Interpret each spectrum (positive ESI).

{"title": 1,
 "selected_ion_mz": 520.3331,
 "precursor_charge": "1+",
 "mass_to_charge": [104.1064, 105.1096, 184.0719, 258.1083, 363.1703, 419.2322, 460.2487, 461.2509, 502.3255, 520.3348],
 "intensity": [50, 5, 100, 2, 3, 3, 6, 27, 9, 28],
 "annotation": ["C5H14NO+", "", "C5H15NO4P+", "", "", "", "", "", "C26H49NO6P+ (H2O lost)", "C26H51NO7P+ precursor"]}
Assignment: lysophosphatidylcholine; LPC 18:2; C26H50NO7P; [M+H]+. The chain is known only by its carbons and double bonds. tR 18.3 min.

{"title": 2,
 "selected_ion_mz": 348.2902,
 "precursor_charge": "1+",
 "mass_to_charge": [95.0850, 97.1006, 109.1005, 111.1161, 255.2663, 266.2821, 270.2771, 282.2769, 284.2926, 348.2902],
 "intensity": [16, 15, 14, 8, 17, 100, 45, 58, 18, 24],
 "annotation": ["C7H11+", "C7H13+", "C8H13+", "C8H15+", "C17H35O+ (C2H7NOS lost)", "C18H36N+ (CH6O2S lost)", "C17H36NO+ (C2H6OS lost)", "C18H36NO+ (CH6OS lost)", "C18H38NO+ (CH4OS lost)", "C19H42NO2S+ precursor"]}
Assignment: C19H42NO2S+; most likely C19H41NO2S as [M+H]+. No structure assigned. (p = 0.93). tR 21.0 min.

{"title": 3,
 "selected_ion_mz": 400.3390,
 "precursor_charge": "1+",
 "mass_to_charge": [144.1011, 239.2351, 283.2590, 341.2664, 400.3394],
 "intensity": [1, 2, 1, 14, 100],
 "annotation": ["C7H14NO2+", "C16H31O+", "", "C20H37O4+ (C3H9N lost)", "C23H46NO4+ precursor"]}
Assignment: Ion formula C23H46NO4+; adduct and structure open. Likely class: Fatty Acyls. (p = 1.00). tR 21.2 min.

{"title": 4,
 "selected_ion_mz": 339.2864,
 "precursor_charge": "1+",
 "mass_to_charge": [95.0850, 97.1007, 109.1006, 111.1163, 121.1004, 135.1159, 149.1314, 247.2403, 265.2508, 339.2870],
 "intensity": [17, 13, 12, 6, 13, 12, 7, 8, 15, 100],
 "annotation": ["C7H11+", "C7H13+", "C8H13+", "C8H15+", "C9H13+", "C10H15+", "C11H17+", "C18H31+ (C3H8O3 lost)", "C18H33O+ (C3H6O2 lost)", "C21H39O3+ precursor"]}
Assignment: Ion formula C21H39O3+; adduct and structure open. (p = 1.00). tR 24.4 min.

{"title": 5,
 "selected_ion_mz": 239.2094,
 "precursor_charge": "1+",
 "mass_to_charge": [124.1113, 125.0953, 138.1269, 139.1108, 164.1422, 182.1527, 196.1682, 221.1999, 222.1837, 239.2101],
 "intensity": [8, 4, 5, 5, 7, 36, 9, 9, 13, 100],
 "annotation": ["C8H14N+", "C8H13O+", "C9H16N+", "C9H15O+", "C11H18N+ (C3H9NO lost)", "C11H20NO+ (C3H7N lost)", "C12H22NO+ (C2H5N lost)", "C14H25N2+ (H2O lost)", "C14H24NO+ (NH3 lost)", "C14H27N2O+ precursor"]}
Assignment: C14H27N2O+; most likely C14H26N2O as [M+H]+. No structure assigned. (p = 0.72). tR 19.8 min.

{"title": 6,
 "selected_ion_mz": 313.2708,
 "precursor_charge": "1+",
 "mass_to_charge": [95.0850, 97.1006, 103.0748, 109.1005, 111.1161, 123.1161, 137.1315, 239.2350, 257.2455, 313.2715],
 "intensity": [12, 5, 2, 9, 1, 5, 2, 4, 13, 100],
 "annotation": ["C7H11+", "C7H13+", "C5H11O2+", "C8H13+", "C8H15+", "C9H15+", "C10H17+", "C16H31O+ (C3H6O2 lost)", "C16H33O2+ (C3H4O lost)", "C19H37O3+ precursor"]}
Assignment: Ion formula C19H37O3+; adduct and structure open. Likely class: Glycerolipids. (p = 1.00). tR 23.8 min.

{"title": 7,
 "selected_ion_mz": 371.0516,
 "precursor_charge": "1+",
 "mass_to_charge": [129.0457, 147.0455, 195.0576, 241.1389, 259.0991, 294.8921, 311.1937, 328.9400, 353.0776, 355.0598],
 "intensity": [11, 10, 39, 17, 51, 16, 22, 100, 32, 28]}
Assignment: No confident match or formula. tR 19.3 min.

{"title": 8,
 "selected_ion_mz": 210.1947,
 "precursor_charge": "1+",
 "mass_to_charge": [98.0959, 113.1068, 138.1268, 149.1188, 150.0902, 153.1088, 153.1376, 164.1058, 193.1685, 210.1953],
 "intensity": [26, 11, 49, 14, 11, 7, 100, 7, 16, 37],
 "annotation": ["C6H12N+", "C6H13N2+ (C6H11N lost)", "C9H16N+ (C3H8N2 lost)", "C10H15N+•", "", "", "C9H17N2+ (C3H7N lost)", "", "C12H21N2+ (NH3 lost)", "C12H24N3+ precursor"]}
Assignment: C12H24N3+; most likely C12H23N3 as [M+H]+. No structure assigned. (p = 0.85). tR 24.8 min.

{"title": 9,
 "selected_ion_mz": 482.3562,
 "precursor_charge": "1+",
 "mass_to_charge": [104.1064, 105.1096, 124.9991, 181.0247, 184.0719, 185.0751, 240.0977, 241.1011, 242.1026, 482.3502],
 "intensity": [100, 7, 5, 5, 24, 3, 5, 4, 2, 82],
 "annotation": ["C5H14NO+", "", "C2H6O4P+", "C5H10O5P+", "C5H15NO4P+", "", "C8H19NO5P+", "", "", ""]}
Assignment: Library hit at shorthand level: LPC O-16:0 | C24H52NO6P | [M+H]+. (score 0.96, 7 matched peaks). tR 20.7 min.

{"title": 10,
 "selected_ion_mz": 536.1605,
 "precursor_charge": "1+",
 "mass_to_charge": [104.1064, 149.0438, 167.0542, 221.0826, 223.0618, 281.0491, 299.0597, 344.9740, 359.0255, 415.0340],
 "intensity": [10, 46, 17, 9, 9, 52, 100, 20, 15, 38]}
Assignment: No annotation. tR 24.8 min.

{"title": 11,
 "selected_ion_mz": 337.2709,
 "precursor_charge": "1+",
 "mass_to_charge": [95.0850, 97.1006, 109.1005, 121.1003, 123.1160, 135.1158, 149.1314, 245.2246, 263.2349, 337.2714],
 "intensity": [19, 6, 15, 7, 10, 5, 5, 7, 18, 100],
 "annotation": ["C7H11+", "C7H13+", "C8H13+", "C9H13+", "C9H15+", "C10H15+", "C11H17+", "C18H29+ (C3H8O3 lost)", "C18H31O+ (C3H6O2 lost)", "C21H37O3+ precursor"]}
Assignment: Ion formula C21H37O3+; adduct and structure open. (p = 1.00). tR 21.2 min.

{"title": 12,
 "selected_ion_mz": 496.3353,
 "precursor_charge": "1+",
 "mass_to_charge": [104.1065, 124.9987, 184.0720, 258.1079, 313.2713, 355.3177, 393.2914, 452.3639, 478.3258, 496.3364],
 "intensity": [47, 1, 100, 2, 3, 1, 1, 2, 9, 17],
 "annotation": ["C5H14NO+", "", "C5H15NO4P+", "", "", "", "", "", "C24H49NO6P+ (H2O lost)", "C24H51NO7P+ precursor"]}
Assignment: Lipid: LPC 16:0 (C24H50NO7P, [M+H]+). tR 25.1 min.

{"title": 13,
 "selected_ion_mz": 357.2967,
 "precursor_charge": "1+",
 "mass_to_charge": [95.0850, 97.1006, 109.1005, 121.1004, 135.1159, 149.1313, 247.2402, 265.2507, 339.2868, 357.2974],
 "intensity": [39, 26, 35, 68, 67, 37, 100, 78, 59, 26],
 "annotation": ["C7H11+", "C7H13+", "C8H13+", "C9H13+", "C10H15+", "C11H17+", "C18H31+", "C18H33O+ (C3H8O3 lost)", "C21H39O3+ (H2O lost)", "C21H41O4+ precursor"]}
Assignment: MG 18:1, C21H40O4, [M+H]+ (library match). tR 24.4 min.

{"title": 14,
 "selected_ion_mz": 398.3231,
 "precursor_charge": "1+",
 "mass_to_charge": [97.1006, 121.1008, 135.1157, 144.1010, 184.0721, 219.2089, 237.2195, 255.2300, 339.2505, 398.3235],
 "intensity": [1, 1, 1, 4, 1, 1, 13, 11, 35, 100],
 "annotation": ["C7H13+", "", "", "C7H14NO2+", "", "", "C16H29O+", "C16H31O2+", "C20H35O4+ (C3H9N lost)", "C23H44NO4+ precursor"]}
Assignment: Ion formula C23H44NO4+; adduct and structure open. (p = 1.00). tR 17.3 min.

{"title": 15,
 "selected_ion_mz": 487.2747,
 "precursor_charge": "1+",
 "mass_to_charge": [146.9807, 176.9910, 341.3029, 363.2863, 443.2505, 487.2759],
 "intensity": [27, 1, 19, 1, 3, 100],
 "annotation": ["C2H5NaO4P+", "", "C21H41O3+", "", "", "C23H45NaO7P+ precursor"]}
Assignment: C23H45NaO7P+; most likely C23H45O7P as [M+Na]+. No structure assigned. (p = 0.90). tR 23.9 min.
Possible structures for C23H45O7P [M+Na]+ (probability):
CCCCCCCCCCCCCCCCCC(=O)OCC(O)COP1(=O)OCCO1 (in silico) (19%)
none of these (81%)

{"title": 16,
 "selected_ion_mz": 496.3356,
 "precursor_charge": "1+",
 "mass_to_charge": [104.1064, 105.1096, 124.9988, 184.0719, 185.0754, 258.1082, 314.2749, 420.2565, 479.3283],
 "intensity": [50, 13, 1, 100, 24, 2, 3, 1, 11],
 "annotation": ["C5H14NO+", "", "", "C5H15NO4P+", "", "", "", "", ""]}
Assignment: [M+H]+ of LPC 16:0, C24H50NO7P (rule-based lipid annotation). tR 20.4 min.

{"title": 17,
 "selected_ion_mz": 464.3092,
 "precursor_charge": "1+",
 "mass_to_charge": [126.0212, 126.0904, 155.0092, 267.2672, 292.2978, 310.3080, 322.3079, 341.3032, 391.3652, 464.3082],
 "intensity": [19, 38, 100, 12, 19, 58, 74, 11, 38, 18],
 "annotation": ["", "C7H12NO+", "C3H8O5P+", "C18H35O+", "C20H38N+", "C20H40NO+", "C21H40NO+", "C21H41O3+", "", "C23H47NO6P+ precursor"]}
Assignment: Ion formula C23H47NO6P+; adduct and structure open. (p = 0.99). tR 23.8 min.

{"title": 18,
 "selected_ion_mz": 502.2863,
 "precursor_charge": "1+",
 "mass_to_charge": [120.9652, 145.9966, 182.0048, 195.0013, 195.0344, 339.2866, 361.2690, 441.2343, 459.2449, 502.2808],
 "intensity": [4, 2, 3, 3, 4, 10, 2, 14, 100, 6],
 "annotation": ["", "C2H6NNaO3P+", "", "C3H9NaO6P+", "", "C21H39O3+", "C21H38NaO3+", "C21H39NaO6P+ (C2H7NO lost)", "C21H41NaO7P+ (C2H5N lost)", ""]}
Assignment: C23H46NO7P, seen as [M+Na]+: LPE 18:1. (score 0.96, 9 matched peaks). tR 20.0 min.

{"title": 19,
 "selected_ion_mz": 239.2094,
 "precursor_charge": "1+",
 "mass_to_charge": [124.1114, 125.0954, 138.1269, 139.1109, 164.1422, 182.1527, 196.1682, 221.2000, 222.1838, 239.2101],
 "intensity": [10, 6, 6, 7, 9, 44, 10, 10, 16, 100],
 "annotation": ["C8H14N+", "C8H13O+", "C9H16N+", "C9H15O+", "C11H18N+ (C3H9NO lost)", "C11H20NO+ (C3H7N lost)", "C12H22NO+ (C2H5N lost)", "C14H25N2+ (H2O lost)", "C14H24NO+ (NH3 lost)", "C14H27N2O+ precursor"]}
Assignment: C14H27N2O+; most likely C14H26N2O as [M+H]+. No structure assigned. (p = 0.72). tR 21.6 min.

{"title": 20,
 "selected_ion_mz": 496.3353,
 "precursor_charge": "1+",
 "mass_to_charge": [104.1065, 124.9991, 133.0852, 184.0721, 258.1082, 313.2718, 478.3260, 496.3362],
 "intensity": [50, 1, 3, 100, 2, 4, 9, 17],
 "annotation": ["C5H14NO+", "", "", "C5H15NO4P+", "", "", "C24H49NO6P+ (H2O lost)", "C24H51NO7P+ precursor"]}
Assignment: lysophosphatidylcholine; LPC 16:0; C24H50NO7P; [M+H]+. tR 22.9 min.

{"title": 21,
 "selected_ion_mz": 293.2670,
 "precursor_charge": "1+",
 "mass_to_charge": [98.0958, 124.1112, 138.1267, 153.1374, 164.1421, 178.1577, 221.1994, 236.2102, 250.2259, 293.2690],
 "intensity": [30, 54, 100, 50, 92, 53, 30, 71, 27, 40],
 "annotation": ["C6H12N+", "C8H14N+", "C9H16N+", "C9H17N2+", "C11H18N+", "C12H20N+", "C14H25N2+ (C3H8N2 lost)", "C14H26N3+ (C3H7N lost)", "C15H28N3+ (C2H5N lost)", "C17H33N4+ precursor"]}
Assignment: C17H33N4+; most likely C17H32N4 as [M+H]+. No structure assigned. (p = 0.95). tR 20.0 min.

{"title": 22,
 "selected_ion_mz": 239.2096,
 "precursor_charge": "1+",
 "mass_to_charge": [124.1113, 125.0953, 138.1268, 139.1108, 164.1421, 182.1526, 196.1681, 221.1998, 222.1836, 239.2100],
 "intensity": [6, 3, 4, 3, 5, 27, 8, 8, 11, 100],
 "annotation": ["C8H14N+", "C8H13O+", "C9H16N+", "C9H15O+", "C11H18N+ (C3H9NO lost)", "C11H20NO+ (C3H7N lost)", "C12H22NO+ (C2H5N lost)", "C14H25N2+ (H2O lost)", "C14H24NO+ (NH3 lost)", "C14H27N2O+ precursor"]}
Assignment: C14H27N2O+; most likely C14H26N2O as [M+H]+. No structure assigned. (p = 0.72). tR 24.6 min.

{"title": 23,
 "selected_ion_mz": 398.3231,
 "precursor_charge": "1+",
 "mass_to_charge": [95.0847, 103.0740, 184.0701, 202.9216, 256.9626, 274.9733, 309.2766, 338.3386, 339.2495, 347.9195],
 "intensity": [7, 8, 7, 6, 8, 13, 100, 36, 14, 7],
 "annotation": ["C7H11+", "C5H11O2+", "", "", "", "", "C20H37O2+ (C3H7NO2 lost)", "", "C20H35O4+ (C3H9N lost)", ""]}
Assignment: Ion formula C23H44NO4+; adduct and structure open. (p = 0.92). tR 23.1 min.

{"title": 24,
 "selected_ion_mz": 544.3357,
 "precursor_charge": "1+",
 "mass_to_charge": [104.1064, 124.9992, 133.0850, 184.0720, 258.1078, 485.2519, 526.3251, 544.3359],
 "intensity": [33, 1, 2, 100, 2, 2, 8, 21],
 "annotation": ["C5H14NO+", "", "", "C5H15NO4P+", "", "", "C28H49NO6P+ (H2O lost)", "C28H51NO7P+ precursor"]}
Assignment: Level 3: LPC 20:4 | C28H50NO7P | [M+H]+. tR 16.9 min.

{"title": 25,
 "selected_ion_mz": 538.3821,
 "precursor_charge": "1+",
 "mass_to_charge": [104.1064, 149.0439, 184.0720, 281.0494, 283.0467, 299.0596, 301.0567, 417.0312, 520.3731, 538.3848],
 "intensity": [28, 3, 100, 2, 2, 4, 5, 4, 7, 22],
 "annotation": ["C5H14NO+", "", "C5H15NO4P+", "", "", "", "", "", "C27H55NO6P+ (H2O lost)", "C27H57NO7P+ precursor"]}
Assignment: lysophosphatidylcholine; LPC 19:0; C27H56NO7P; [M+H]+. tR 24.8 min.

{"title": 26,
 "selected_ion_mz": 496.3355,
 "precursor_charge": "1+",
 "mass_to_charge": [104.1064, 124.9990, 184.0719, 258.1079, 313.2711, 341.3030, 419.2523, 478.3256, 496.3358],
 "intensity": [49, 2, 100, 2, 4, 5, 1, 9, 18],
 "annotation": ["C5H14NO+", "", "C5H15NO4P+", "", "", "C21H41O3+", "", "C24H49NO6P+ (H2O lost)", "C24H51NO7P+ precursor"]}
Assignment: LPC 16:0, C24H50NO7P, [M+H]+; lysophosphatidylcholine by its class-specific fragments. tR 24.0 min.

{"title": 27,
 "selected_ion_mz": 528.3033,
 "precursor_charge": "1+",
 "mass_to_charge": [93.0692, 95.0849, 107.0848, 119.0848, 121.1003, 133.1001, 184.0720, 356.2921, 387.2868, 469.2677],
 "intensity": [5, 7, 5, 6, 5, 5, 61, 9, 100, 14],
 "annotation": ["C7H9+", "C7H11+", "C8H11+", "C9H11+", "C9H13+", "C10H13+", "C5H15NO4P+", "C24H38NO+", "C25H39O3+", "C25H42O6P+ (C2H5NO lost)"]}
Assignment: Ion formula C27H47NO7P+; adduct and structure open. Likely class: Glycerophospholipids. (p = 1.00). tR 17.5 min.

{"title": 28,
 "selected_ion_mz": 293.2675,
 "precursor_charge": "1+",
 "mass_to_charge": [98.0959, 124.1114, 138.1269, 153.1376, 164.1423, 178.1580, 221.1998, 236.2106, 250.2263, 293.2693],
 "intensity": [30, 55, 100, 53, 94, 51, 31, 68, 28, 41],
 "annotation": ["C6H12N+", "C8H14N+", "C9H16N+", "C9H17N2+", "C11H18N+", "C12H20N+", "C14H25N2+ (C3H8N2 lost)", "C14H26N3+ (C3H7N lost)", "C15H28N3+ (C2H5N lost)", "C17H33N4+ precursor"]}
Assignment: C17H33N4+; most likely C17H32N4 as [M+H]+. No structure assigned. (p = 0.95). tR 24.7 min.

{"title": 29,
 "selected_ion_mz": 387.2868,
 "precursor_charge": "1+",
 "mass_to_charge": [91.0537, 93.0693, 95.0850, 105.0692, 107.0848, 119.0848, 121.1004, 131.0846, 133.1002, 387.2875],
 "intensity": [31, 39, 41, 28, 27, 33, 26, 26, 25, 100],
 "annotation": ["C7H7+", "C7H9+", "C7H11+", "C8H9+", "C8H11+", "C9H11+", "C9H13+", "C10H11+", "C10H13+", "C25H39O3+ precursor"]}
Assignment: Ion formula C25H39O3+; adduct and structure open. (p = 0.99). tR 16.8 min.

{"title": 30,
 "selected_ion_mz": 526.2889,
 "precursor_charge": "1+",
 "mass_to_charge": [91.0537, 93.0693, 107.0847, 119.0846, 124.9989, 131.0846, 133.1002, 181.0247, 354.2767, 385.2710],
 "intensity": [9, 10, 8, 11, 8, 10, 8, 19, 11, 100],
 "annotation": ["C7H7+", "C7H9+", "C8H11+", "C9H11+", "", "C10H11+", "C10H13+", "C5H10O5P+", "C24H36NO+", "C25H37O3+"]}
Assignment: Fragments are those of a lysophosphatidylethanolamine. Mass fits LPE 22:6, C27H44NO7P, as [M+H]+. tR 15.9 min.

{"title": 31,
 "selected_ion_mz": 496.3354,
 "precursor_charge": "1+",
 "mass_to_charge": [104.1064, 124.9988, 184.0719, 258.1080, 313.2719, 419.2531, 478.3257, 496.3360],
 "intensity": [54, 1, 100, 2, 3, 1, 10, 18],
 "annotation": ["C5H14NO+", "", "C5H15NO4P+", "", "", "", "C24H49NO6P+ (H2O lost)", "C24H51NO7P+ precursor"]}
Assignment: Lipid: LPC 16:0 (C24H50NO7P, [M+H]+). tR 20.8 min.

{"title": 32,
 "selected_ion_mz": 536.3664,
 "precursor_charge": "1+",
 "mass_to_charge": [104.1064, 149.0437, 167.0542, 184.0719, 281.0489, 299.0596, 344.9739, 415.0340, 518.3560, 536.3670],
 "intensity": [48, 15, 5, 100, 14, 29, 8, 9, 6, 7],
 "annotation": ["C5H14NO+", "", "", "C5H15NO4P+", "", "", "", "", "C27H53NO6P+ (H2O lost)", "C27H55NO7P+ precursor"]}
Assignment: LPC 19:1, C27H54NO7P, [M+H]+; lysophosphatidylcholine by its class-specific fragments. tR 21.9 min.

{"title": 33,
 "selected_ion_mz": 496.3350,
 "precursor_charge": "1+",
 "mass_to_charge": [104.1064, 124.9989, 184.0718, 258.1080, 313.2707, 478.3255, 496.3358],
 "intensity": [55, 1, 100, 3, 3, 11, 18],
 "annotation": ["C5H14NO+", "", "C5H15NO4P+", "", "", "C24H49NO6P+ (H2O lost)", "C24H51NO7P+ precursor"]}
Assignment: LPC 16:0, C24H50NO7P, [M+H]+; lysophosphatidylcholine by its class-specific fragments. tR 19.4 min.

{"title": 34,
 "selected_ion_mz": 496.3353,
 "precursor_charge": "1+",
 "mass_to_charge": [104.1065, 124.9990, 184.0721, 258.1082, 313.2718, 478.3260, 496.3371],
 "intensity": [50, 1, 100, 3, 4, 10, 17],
 "annotation": ["C5H14NO+", "", "C5H15NO4P+", "", "", "C24H49NO6P+ (H2O lost)", "C24H51NO7P+ precursor"]}
Assignment: Fragments are those of a lysophosphatidylcholine. Mass fits LPC 16:0, C24H50NO7P, as [M+H]+. Branching and the place of the chain on the backbone are not determined. tR 21.9 min.

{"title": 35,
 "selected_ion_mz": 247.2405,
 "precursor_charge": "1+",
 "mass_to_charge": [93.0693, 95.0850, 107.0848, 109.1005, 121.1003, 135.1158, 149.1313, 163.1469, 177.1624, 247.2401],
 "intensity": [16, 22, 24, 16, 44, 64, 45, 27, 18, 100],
 "annotation": ["C7H9+", "C7H11+", "C8H11+", "C8H13+", "C9H13+", "C10H15+", "C11H17+ (C7H14 lost)", "C12H19+ (C6H12 lost)", "C13H21+ (C5H10 lost)", "C18H31+ precursor"]}
Assignment: Ion formula C18H31+; adduct and structure open. (p = 1.00). tR 24.1 min.

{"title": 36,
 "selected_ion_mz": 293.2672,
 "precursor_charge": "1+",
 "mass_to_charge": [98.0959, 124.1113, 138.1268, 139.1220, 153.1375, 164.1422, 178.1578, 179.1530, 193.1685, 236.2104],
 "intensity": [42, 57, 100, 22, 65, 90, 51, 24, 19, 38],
 "annotation": ["C6H12N+", "C8H14N+", "C9H16N+", "C8H15N2+", "C9H17N2+", "C11H18N+", "C12H20N+", "C11H19N2+", "C12H21N2+", "C14H26N3+ (C3H7N lost)"]}
Assignment: C17H33N4+; most likely C17H32N4 as [M+H]+. No structure assigned. (p = 0.95). tR 21.6 min.

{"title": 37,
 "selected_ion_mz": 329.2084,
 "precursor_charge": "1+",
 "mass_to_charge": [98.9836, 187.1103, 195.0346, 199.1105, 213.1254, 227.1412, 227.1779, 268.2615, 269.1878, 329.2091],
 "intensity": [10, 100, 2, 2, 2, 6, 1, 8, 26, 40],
 "annotation": ["", "C13H15O+", "", "", "", "C16H19O+", "", "", "C19H25O+ (C2H4O2 lost)", "C21H29O3+ precursor"]}
Assignment: C21H29O3+; most likely C21H28O3 as [M+H]+. No structure assigned. Likely class: Prenol lipids. (p = 0.97). tR 16.0 min.
Possible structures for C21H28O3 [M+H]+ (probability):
methyl 7-oxodehydroabietate, COC(=O)C1(C)CCCC2(C)c3ccc(C(C)C)cc3C(=O)CC12 (49%)
COC(=O)C1(C)CCCC2(C)c3cc(O)c(C(C)C)cc3C=CC12 (14%)
C=C(C)c1cc(O)cc2c1CCC1C(C)(C(=O)OC)CCCC21C (6%)
none of these (31%)

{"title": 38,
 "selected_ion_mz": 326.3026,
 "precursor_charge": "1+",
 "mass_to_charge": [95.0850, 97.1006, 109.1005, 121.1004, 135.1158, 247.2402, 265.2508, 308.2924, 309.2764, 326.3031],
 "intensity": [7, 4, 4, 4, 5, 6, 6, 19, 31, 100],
 "annotation": ["C7H11+", "C7H13+", "C8H13+", "C9H13+", "C10H15+", "C18H31+ (C2H9NO2 lost)", "C18H33O+ (C2H7NO lost)", "C20H38NO+ (H2O lost)", "C20H37O2+ (NH3 lost)", "C20H40NO2+ precursor"]}
Assignment: Ion formula C20H40NO2+; adduct and structure open. (p = 1.00). tR 23.2 min.

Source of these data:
Organism: Mus musculus
Sample: method: LC-MS/MS lipidomics, HSS T3 column, Velos Orbitrap, positive mode; material: lung; strain: C57BL/6J
Project: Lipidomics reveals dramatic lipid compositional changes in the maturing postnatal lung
